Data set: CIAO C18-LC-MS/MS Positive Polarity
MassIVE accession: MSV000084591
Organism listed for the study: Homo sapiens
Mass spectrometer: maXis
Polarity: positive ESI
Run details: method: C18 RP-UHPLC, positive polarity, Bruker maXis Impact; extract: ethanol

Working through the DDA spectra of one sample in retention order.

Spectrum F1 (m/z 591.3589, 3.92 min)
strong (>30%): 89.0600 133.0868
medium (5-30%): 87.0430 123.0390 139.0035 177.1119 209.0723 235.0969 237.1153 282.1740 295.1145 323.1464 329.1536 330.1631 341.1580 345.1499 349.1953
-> Composition C26H55O14+; not identified further. This ion alone may not settle the call.
Peak formulas, by exact mass: 235.0969: C13H15O4+ | 177.1119: C8H17O4+ | 133.0868: C6H13O3+ | 89.0600: C4H9O2+

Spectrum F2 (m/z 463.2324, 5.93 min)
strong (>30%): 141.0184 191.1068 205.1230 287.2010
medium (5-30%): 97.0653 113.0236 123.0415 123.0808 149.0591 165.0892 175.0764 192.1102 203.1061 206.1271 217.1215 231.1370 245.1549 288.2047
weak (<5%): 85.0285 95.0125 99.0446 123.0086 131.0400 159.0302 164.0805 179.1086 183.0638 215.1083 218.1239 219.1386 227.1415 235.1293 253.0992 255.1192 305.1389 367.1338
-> Composition C25H35O8+; not identified further.
Peak formulas, by exact mass: 287.2010: C19H27O2+ | 245.1549: C16H21O2+ | 205.1230: C13H17O2+ | 203.1061: C13H15O2+ | 191.1068: C12H15O2+ | 175.0764: C11H11O2+ | 149.0591: C9H9O2+ | 141.0184: C6H5O4+ | 113.0236: C5H5O3+ | 99.0446: C5H7O2+ | 97.0653: C6H9O+

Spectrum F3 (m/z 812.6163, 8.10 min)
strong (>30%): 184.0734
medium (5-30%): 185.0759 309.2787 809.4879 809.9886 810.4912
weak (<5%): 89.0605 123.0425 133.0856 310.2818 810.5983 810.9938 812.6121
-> Lipid: PC 38:3 (C46H86NO8P, [M+H]+).
Peak formulas, by exact mass: 812.6121: C46H87NO8P+ precursor | 309.2787: C20H37O2+ | 184.0734: C5H15NO4P+

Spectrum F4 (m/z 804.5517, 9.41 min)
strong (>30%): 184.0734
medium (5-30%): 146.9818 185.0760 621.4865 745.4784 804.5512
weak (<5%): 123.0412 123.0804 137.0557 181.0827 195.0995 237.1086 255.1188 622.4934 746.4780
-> Lipid PC 38:7 (C46H78NO8P, [M+H]+); chains and positions are not fixed.
Peak formulas, by exact mass: 804.5512: C46H79NO8P+ precursor | 745.4784: C43H70O8P+ | 184.0734: C5H15NO4P+
